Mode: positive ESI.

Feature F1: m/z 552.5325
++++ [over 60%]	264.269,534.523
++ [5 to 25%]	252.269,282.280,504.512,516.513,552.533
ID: Head-group and chain ions give ceramide: Cer 18:1;O2/17:0, C35H69NO3, [M+H]+. RT 421 s.
Peak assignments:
- m/z 552.533 C35H70NO3+ (precursor)
- m/z 534.523 C35H68NO2+ (H2O lost)
- m/z 516.513 C35H66NO+ (2 H2O lost)
- m/z 504.512 C34H66NO+ (CH4O2 lost)
- m/z 282.280 C18H36NO+
- m/z 264.269 C18H34N+
- m/z 252.269 C17H34N+

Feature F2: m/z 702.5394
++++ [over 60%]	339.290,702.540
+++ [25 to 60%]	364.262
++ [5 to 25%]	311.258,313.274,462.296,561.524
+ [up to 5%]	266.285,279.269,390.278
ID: Ion C39H77NO7P+, likely [M+H]+ of C39H76NO7P; structure open. Class: Glycerophospholipids. RT 421 s.
Peak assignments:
- m/z 702.540 C39H77NO7P+ (precursor)
- m/z 561.524 C37H69O3+ (C2H8NO4P lost)
- m/z 462.296 C23H45NO6P+
- m/z 390.278 C20H41NO4P+
- m/z 339.290 C21H39O3+
- m/z 313.274 C19H37O3+
- m/z 311.258 C19H35O3+
- m/z 279.269 C19H35O+
- m/z 266.285 C18H36N+

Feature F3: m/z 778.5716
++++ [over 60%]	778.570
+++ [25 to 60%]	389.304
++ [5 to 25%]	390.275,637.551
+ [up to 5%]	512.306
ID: Ion C45H81NO7P+, likely [M+H]+ of C45H80NO7P; structure open. RT 426 s.
Peak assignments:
- m/z 778.570 C45H81NO7P+ (precursor)
- m/z 390.275 C20H41NO4P+
- m/z 389.304 C25H41O3+

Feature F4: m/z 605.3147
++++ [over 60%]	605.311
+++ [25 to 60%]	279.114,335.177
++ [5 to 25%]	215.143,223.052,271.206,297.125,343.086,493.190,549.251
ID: Level 3: C33H50O6P2 | [M+H]+ | Bis (2,4-di-tert-butylphenyl) pentaerythritol diphosphite or isomer | CC(C)(C)c1ccc(OP2OCC3(CO2)COP(Oc2ccc(C(C)(C)C)cc2C(C)(C)C)OC3)c(C(C)(C)C)c1. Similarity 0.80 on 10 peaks. RT 431 s.
Peak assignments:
- m/z 605.311 C33H51O6P2+ (precursor)
- m/z 271.206 C19H27O+
- m/z 223.052 C11H12O3P+
- m/z 215.143 C15H19O+

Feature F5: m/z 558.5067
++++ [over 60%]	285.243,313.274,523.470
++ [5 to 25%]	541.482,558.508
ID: Fragments are those of a diacylglycerol. Mass fits DG 14:0_16:0, C33H64O5, as [M+NH4]+. Branching and the place of the chain on the backbone are not determined. RT 433 s.
Peak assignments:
- m/z 558.508 C33H68NO5+ (precursor)
- m/z 541.482 C33H65O5+ (NH3 lost)
- m/z 523.470 C33H63O4+ (H2O + NH3 lost)
- m/z 313.274 C19H37O3+
- m/z 285.243 C17H33O3+

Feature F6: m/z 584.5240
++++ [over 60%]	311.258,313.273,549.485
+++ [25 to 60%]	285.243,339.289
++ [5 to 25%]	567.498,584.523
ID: DG 32:1, C35H66O5, [M+NH4]+; diacylglycerol by its class-specific fragments. RT 438 s.
Peak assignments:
- m/z 584.523 C35H70NO5+ (precursor)
- m/z 567.498 C35H67O5+ (NH3 lost)
- m/z 549.485 C35H65O4+ (H2O + NH3 lost)
- m/z 339.289 C21H39O3+
- m/z 313.273 C19H37O3+
- m/z 311.258 C19H35O3+
- m/z 285.243 C17H33O3+

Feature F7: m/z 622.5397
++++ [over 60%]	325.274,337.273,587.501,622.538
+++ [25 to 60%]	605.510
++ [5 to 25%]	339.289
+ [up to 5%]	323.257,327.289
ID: Fragments are those of a diacylglycerol. Mass fits DG 17:1_18:2, C38H68O5, as [M+NH4]+. RT 438 s.
Peak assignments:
- m/z 622.538 C38H72NO5+ (precursor)
- m/z 605.510 C38H69O5+ (NH3 lost)
- m/z 587.501 C38H67O4+ (H2O + NH3 lost)
- m/z 339.289 C21H39O3+
- m/z 337.273 C21H37O3+
- m/z 327.289 C20H39O3+
- m/z 325.274 C20H37O3+
- m/z 323.257 C20H35O3+

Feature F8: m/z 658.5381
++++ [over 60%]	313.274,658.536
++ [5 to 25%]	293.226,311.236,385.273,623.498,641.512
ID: diacylglycerol; DG 16:0_22:6; C41H68O5; [M+NH4]+. RT 439 s.
Peak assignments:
- m/z 658.536 C41H72NO5+ (precursor)
- m/z 641.512 C41H69O5+ (NH3 lost)
- m/z 385.273 C25H37O3+
- m/z 313.274 C19H37O3+
- m/z 311.236 C22H31O+
- m/z 293.226 C22H29+

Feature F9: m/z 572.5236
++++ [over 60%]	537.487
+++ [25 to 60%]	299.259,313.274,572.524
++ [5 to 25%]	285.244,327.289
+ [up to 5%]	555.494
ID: diacylglycerol; DG 15:0_16:0; C34H66O5; [M+NH4]+. RT 448 s.
Peak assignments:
- m/z 572.524 C34H70NO5+ (precursor)
- m/z 537.487 C34H65O4+ (H2O + NH3 lost)
- m/z 327.289 C20H39O3+
- m/z 313.274 C19H37O3+
- m/z 299.259 C18H35O3+
- m/z 285.244 C17H33O3+

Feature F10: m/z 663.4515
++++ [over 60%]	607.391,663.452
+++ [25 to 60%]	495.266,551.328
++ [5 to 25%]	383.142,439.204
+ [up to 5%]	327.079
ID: [M+H]+, C42H63O4P, CC(C)(C)c1cc(C(C)(C)C)ccc1OP(=O)(Oc1ccc(C(C)(C)C)cc1C(C)(C)C)Oc1ccc(C(C)(C)C)cc1C(C)(C)C, Tris(2,4-di-tert-butylphenyl)phosphate [level 2]. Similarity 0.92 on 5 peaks. RT 449 s.
Peak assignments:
- m/z 663.452 C42H64O4P+ (precursor)
- m/z 607.391 C38H56O4P+ (C4H8 lost)
- m/z 551.328 C34H48O4P+ (C8H16 lost)
- m/z 495.266 C30H40O4P+ (C12H24 lost)
- m/z 439.204 C26H32O4P+
- m/z 383.142 C22H24O4P+

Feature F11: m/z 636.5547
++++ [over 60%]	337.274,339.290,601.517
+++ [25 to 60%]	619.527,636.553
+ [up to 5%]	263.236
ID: Fragments are those of a diacylglycerol. Mass fits DG 18:1_18:2, C39H70O5, as [M+NH4]+. RT 451 s.
Peak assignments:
- m/z 636.553 C39H74NO5+ (precursor)
- m/z 619.527 C39H71O5+ (NH3 lost)
- m/z 601.517 C39H69O4+ (H2O + NH3 lost)
- m/z 339.290 C21H39O3+
- m/z 337.274 C21H37O3+
- m/z 263.236 C18H31O+

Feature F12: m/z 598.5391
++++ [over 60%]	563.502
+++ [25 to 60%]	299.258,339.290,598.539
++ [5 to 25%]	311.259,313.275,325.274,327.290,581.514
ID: diacylglycerol; DG 33:1; C36H68O5; [M+NH4]+. RT 453 s.
Peak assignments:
- m/z 598.539 C36H72NO5+ (precursor)
- m/z 581.514 C36H69O5+ (NH3 lost)
- m/z 563.502 C36H67O4+ (H2O + NH3 lost)
- m/z 339.290 C21H39O3+
- m/z 327.290 C20H39O3+
- m/z 325.274 C20H37O3+
- m/z 313.275 C19H37O3+
- m/z 311.259 C19H35O3+
- m/z 299.258 C18H35O3+

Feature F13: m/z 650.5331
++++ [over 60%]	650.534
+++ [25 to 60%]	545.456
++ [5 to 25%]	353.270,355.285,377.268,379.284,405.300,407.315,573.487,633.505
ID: Level 3: TG 36:3 | C39H68O6 | [M+NH4]+. RT 453 s.
Peak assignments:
- m/z 650.534 C39H72NO6+ (precursor)
- m/z 573.487 C37H65O4+ (C2H7NO2 lost)
- m/z 545.456 C35H61O4+ (C4H11NO2 lost)
- m/z 407.315 C25H43O4+
- m/z 405.300 C25H41O4+
- m/z 379.284 C23H39O4+
- m/z 377.268 C23H37O4+
- m/z 355.285 C21H39O4+
- m/z 353.270 C21H37O4+

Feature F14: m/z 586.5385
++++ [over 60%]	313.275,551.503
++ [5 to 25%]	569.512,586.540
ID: [M+NH4]+ of DG 16:0_16:0, C35H68O5 (rule-based lipid annotation). RT 464 s.
Peak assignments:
- m/z 586.540 C35H72NO5+ (precursor)
- m/z 569.512 C35H69O5+ (NH3 lost)
- m/z 551.503 C35H67O4+ (H2O + NH3 lost)
- m/z 313.275 C19H37O3+

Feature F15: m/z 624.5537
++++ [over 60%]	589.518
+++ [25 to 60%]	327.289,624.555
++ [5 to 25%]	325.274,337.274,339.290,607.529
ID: Fragments are those of a diacylglycerol. Mass fits DG 35:2, C38H70O5, as [M+NH4]+. RT 464 s.
Peak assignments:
- m/z 624.555 C38H74NO5+ (precursor)
- m/z 607.529 C38H71O5+ (NH3 lost)
- m/z 589.518 C38H69O4+ (H2O + NH3 lost)
- m/z 339.290 C21H39O3+
- m/z 337.274 C21H37O3+
- m/z 327.289 C20H39O3+
- m/z 325.274 C20H37O3+

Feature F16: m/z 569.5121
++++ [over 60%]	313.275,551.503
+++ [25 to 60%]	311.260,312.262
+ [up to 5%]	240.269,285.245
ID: Best ion formula, uncertain: C35H69O5+. RT 466 s.
Peak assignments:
- m/z 551.503 C35H67O4+ (H2O lost)
- m/z 313.275 C19H37O3+
- m/z 311.260 C19H35O3+
- m/z 285.245 C17H33O3+

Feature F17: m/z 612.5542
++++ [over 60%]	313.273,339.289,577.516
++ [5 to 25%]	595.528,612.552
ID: Level 3: DG 16:0_18:1 | C37H70O5 | [M+NH4]+. Chain lengths come from the fragments; sn-positions and double-bond positions are open. RT 469 s.
Peak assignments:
- m/z 612.552 C37H74NO5+ (precursor)
- m/z 595.528 C37H71O5+ (NH3 lost)
- m/z 577.516 C37H69O4+ (H2O + NH3 lost)
- m/z 339.289 C21H39O3+
- m/z 313.273 C19H37O3+

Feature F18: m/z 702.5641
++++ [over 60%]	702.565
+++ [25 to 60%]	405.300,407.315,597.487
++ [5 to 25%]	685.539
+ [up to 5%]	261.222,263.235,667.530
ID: Ion C43H76NO6+, likely [M+NH4]+ of C43H72O6; structure open. RT 469 s.
Peak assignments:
- m/z 702.565 C43H76NO6+ (precursor)
- m/z 685.539 C43H73O6+ (NH3 lost)
- m/z 667.530 C43H71O5+ (H2O + NH3 lost)
- m/z 597.487 C39H65O4+ (C4H11NO2 lost)
- m/z 407.315 C25H43O4+
- m/z 405.300 C25H41O4+
- m/z 263.235 C18H31O+
- m/z 261.222 C18H29O+

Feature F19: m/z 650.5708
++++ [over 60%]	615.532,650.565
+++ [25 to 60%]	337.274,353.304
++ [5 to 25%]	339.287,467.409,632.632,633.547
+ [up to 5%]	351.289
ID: [M+NH4]+ of DG 18:2_19:1, C40H72O5 (rule-based lipid annotation). RT 472 s.
Peak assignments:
- m/z 633.547 C40H73O5+ (NH3 lost)
- m/z 615.532 C40H71O4+ (H2O + NH3 lost)
- m/z 467.409 C29H55O4+ (C11H21NO lost)
- m/z 353.304 C22H41O3+
- m/z 351.289 C22H39O3+
- m/z 337.274 C21H37O3+

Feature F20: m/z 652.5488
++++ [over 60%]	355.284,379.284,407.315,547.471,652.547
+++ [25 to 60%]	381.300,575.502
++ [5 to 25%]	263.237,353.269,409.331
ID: [M+NH4]+ of TG 36:2, C39H70O6 (rule-based lipid annotation). RT 475 s.
Peak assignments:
- m/z 652.547 C39H74NO6+ (precursor)
- m/z 575.502 C37H67O4+ (C2H7NO2 lost)
- m/z 547.471 C35H63O4+ (C4H11NO2 lost)
- m/z 409.331 C25H45O4+
- m/z 407.315 C25H43O4+
- m/z 381.300 C23H41O4+
- m/z 379.284 C23H39O4+
- m/z 355.284 C21H39O4+
- m/z 353.269 C21H37O4+
- m/z 263.237 C18H31O+

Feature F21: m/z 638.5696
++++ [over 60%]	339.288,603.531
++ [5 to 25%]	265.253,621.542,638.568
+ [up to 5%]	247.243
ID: Level 3: DG 18:1_18:1 | C39H72O5 | [M+NH4]+. RT 477 s.
Peak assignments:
- m/z 638.568 C39H76NO5+ (precursor)
- m/z 621.542 C39H73O5+ (NH3 lost)
- m/z 339.288 C21H39O3+
- m/z 265.253 C18H33O+
- m/z 247.243 C18H31+

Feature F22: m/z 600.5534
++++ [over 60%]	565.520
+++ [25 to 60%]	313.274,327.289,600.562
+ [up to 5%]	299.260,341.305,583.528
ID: DG 16:0_17:0, C36H70O5, [M+NH4]+; diacylglycerol by its class-specific fragments. RT 479 s.
Peak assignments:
- m/z 600.562 C36H74NO5+ (precursor)
- m/z 583.528 C36H71O5+ (NH3 lost)
- m/z 565.520 C36H69O4+ (H2O + NH3 lost)
- m/z 341.305 C21H41O3+
- m/z 327.289 C20H39O3+
- m/z 313.274 C19H37O3+
- m/z 299.260 C18H35O3+

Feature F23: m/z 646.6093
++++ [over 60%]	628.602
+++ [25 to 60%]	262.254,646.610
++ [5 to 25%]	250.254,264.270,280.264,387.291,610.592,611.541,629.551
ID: Ion C42H80NO3+, likely [M+H]+ of C42H79NO3; structure open. RT 480 s.
Peak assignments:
- m/z 646.610 C42H80NO3+ (precursor)
- m/z 628.602 C42H78NO2+ (H2O lost)
- m/z 610.592 C42H76NO+ (2 H2O lost)
- m/z 280.264 C18H34NO+
- m/z 264.270 C18H34N+
- m/z 262.254 C18H32N+
- m/z 250.254 C17H32N+

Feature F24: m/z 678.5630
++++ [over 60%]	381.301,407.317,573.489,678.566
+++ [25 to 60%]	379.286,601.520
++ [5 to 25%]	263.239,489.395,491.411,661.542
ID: Level 3: TG 38:3 | C41H72O6 | [M+NH4]+. RT 480 s.
Peak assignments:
- m/z 678.566 C41H76NO6+ (precursor)
- m/z 661.542 C41H73O6+ (NH3 lost)
- m/z 601.520 C39H69O4+ (C2H7NO2 lost)
- m/z 573.489 C37H65O4+ (C4H11NO2 lost)
- m/z 491.411 C31H55O4+ (C10H21NO2 lost)
- m/z 489.395 C31H53O4+ (C10H23NO2 lost)
- m/z 407.317 C25H43O4+
- m/z 381.301 C23H41O4+
- m/z 379.286 C23H39O4+
- m/z 263.239 C18H31O+

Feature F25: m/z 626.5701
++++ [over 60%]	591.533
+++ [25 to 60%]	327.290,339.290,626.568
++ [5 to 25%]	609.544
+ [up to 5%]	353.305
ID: diacylglycerol; DG 17:0_18:1; C38H72O5; [M+NH4]+. RT 484 s.
Peak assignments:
- m/z 626.568 C38H76NO5+ (precursor)
- m/z 609.544 C38H73O5+ (NH3 lost)
- m/z 591.533 C38H71O4+ (H2O + NH3 lost)
- m/z 353.305 C22H41O3+
- m/z 339.290 C21H39O3+
- m/z 327.290 C20H39O3+

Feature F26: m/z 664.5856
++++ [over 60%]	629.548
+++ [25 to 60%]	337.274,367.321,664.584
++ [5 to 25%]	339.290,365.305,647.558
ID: Fragments are those of a diacylglycerol. Mass fits DG 38:3, C41H74O5, as [M+NH4]+. RT 484 s.
Peak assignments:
- m/z 664.584 C41H78NO5+ (precursor)
- m/z 647.558 C41H75O5+ (NH3 lost)
- m/z 629.548 C41H73O4+ (H2O + NH3 lost)
- m/z 367.321 C23H43O3+
- m/z 365.305 C23H41O3+
- m/z 339.290 C21H39O3+
- m/z 337.274 C21H37O3+

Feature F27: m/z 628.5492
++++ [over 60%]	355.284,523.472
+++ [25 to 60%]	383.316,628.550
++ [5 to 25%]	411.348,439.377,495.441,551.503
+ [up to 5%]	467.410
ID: Lipid: TG 34:0 (C37H70O6, [M+NH4]+). RT 491 s.
Peak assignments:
- m/z 628.550 C37H74NO6+ (precursor)
- m/z 551.503 C35H67O4+ (C2H7NO2 lost)
- m/z 523.472 C33H63O4+ (C4H11NO2 lost)
- m/z 495.441 C31H59O4+ (C6H15NO2 lost)
- m/z 467.410 C29H55O4+ (C8H19NO2 lost)
- m/z 439.377 C27H51O4+ (C10H23NO2 lost)
- m/z 411.348 C25H47O4+
- m/z 383.316 C23H43O4+
- m/z 355.284 C21H39O4+

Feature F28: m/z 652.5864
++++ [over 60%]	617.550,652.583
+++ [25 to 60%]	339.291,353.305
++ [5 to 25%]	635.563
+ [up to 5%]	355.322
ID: diacylglycerol; DG 18:1_19:1; C40H74O5; [M+NH4]+. RT 492 s.
Peak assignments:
- m/z 652.583 C40H78NO5+ (precursor)
- m/z 635.563 C40H75O5+ (NH3 lost)
- m/z 617.550 C40H73O4+ (H2O + NH3 lost)
- m/z 355.322 C22H43O3+
- m/z 353.305 C22H41O3+
- m/z 339.291 C21H39O3+

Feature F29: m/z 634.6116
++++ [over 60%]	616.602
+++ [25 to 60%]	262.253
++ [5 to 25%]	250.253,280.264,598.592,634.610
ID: Ion C41H80NO3+, likely [M+H]+ of C41H79NO3; structure open. RT 494 s.
Peak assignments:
- m/z 634.610 C41H80NO3+ (precursor)
- m/z 616.602 C41H78NO2+ (H2O lost)
- m/z 598.592 C41H76NO+ (2 H2O lost)
- m/z 280.264 C18H34NO+
- m/z 262.253 C18H32N+
- m/z 250.253 C17H32N+

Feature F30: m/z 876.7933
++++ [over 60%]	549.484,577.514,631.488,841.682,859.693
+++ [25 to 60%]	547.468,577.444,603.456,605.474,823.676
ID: triacylglycerol; TG 52:2; C55H102O6; [M+NH4]+. Sum composition; the individual chains are not resolved. RT 496 s.
Peak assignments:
- m/z 547.468 C35H63O4+

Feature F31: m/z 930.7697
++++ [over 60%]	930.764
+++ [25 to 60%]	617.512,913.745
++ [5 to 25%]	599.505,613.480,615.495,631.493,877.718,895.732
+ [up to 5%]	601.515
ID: Unassigned. RT 496 s.

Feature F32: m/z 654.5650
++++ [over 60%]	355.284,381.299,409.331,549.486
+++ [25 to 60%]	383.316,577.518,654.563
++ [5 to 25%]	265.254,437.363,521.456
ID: Lipid: TG 36:1 (C39H72O6, [M+NH4]+). Only the total of carbons and double bonds is known. RT 497 s.
Peak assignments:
- m/z 654.563 C39H76NO6+ (precursor)
- m/z 577.518 C37H69O4+ (C2H7NO2 lost)
- m/z 549.486 C35H65O4+ (C4H11NO2 lost)
- m/z 521.456 C33H61O4+ (C6H15NO2 lost)
- m/z 437.363 C27H49O4+
- m/z 409.331 C25H45O4+
- m/z 383.316 C23H43O4+
- m/z 381.299 C23H41O4+
- m/z 355.284 C21H39O4+
- m/z 265.254 C18H33O+

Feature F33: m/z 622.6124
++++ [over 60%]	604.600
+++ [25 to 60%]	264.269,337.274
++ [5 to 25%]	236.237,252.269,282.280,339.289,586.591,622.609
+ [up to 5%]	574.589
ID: ceramide; Cer 18:1;O2/22:0; C40H79NO3; [M+H]+. RT 502 s.
Peak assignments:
- m/z 622.609 C40H80NO3+ (precursor)
- m/z 604.600 C40H78NO2+ (H2O lost)
- m/z 586.591 C40H76NO+ (2 H2O lost)
- m/z 574.589 C39H76NO+ (CH4O2 lost)
- m/z 339.289 C21H39O3+
- m/z 337.274 C21H37O3+
- m/z 282.280 C18H36NO+
- m/z 264.269 C18H34N+
- m/z 252.269 C17H34N+
- m/z 236.237 C16H30N+

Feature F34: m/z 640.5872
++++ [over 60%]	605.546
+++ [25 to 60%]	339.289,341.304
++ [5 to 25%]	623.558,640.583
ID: Fragments are those of a diacylglycerol. Mass fits DG 18:0_18:1, C39H74O5, as [M+NH4]+. Chain lengths come from the fragments; sn-positions and double-bond positions are open. RT 502 s.
Peak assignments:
- m/z 640.583 C39H78NO5+ (precursor)
- m/z 623.558 C39H75O5+ (NH3 lost)
- m/z 341.304 C21H41O3+
- m/z 339.289 C21H39O3+

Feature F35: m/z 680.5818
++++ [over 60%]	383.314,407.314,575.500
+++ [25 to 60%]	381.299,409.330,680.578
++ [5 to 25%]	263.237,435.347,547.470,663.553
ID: [M+NH4]+ of TG 38:2, C41H74O6 (rule-based lipid annotation). RT 503 s.
Peak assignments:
- m/z 680.578 C41H78NO6+ (precursor)
- m/z 663.553 C41H75O6+ (NH3 lost)
- m/z 575.500 C37H67O4+ (C4H11NO2 lost)
- m/z 547.470 C35H63O4+ (C6H15NO2 lost)
- m/z 435.347 C27H47O4+
- m/z 409.330 C25H45O4+
- m/z 407.314 C25H43O4+
- m/z 383.314 C23H43O4+
- m/z 381.299 C23H41O4+
- m/z 263.237 C18H31O+

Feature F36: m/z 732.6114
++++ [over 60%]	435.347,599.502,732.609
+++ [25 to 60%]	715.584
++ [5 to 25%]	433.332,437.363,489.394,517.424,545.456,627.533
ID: triacylglycerol; TG 42:4; C45H78O6; [M+NH4]+. RT 513 s.
Peak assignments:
- m/z 732.609 C45H82NO6+ (precursor)
- m/z 715.584 C45H79O6+ (NH3 lost)
- m/z 627.533 C41H71O4+ (C4H11NO2 lost)
- m/z 599.502 C39H67O4+ (C6H15NO2 lost)
- m/z 545.456 C35H61O4+ (C10H21NO2 lost)
- m/z 517.424 C33H57O4+
- m/z 489.394 C31H53O4+
- m/z 437.363 C27H49O4+
- m/z 435.347 C27H47O4+
- m/z 433.332 C27H45O4+

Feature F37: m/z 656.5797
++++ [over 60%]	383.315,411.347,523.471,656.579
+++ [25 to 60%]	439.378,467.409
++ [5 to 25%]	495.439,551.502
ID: Level 3: TG 36:0 | C39H74O6 | [M+NH4]+. RT 517 s.
Peak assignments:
- m/z 656.579 C39H78NO6+ (precursor)
- m/z 551.502 C35H67O4+ (C4H11NO2 lost)
- m/z 523.471 C33H63O4+ (C6H15NO2 lost)
- m/z 495.439 C31H59O4+ (C8H19NO2 lost)
- m/z 467.409 C29H55O4+ (C10H23NO2 lost)
- m/z 439.378 C27H51O4+
- m/z 411.347 C25H47O4+
- m/z 383.315 C23H43O4+

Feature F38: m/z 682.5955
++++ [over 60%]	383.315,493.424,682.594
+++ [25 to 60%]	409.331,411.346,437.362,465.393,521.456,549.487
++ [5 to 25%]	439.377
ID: Lipid: TG 38:1 (C41H76O6, [M+NH4]+). RT 520 s.
Peak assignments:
- m/z 682.594 C41H80NO6+ (precursor)
- m/z 549.487 C35H65O4+ (C6H15NO2 lost)
- m/z 521.456 C33H61O4+ (C8H19NO2 lost)
- m/z 493.424 C31H57O4+ (C10H23NO2 lost)
- m/z 465.393 C29H53O4+
- m/z 439.377 C27H51O4+
- m/z 437.362 C27H49O4+
- m/z 411.346 C25H47O4+
- m/z 409.331 C25H45O4+
- m/z 383.315 C23H43O4+

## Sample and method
Sample origin: Homo sapiens
Sample: material: white adipose tissue; dose: 1 uM; method: positive ion mode; time: 7 days
Data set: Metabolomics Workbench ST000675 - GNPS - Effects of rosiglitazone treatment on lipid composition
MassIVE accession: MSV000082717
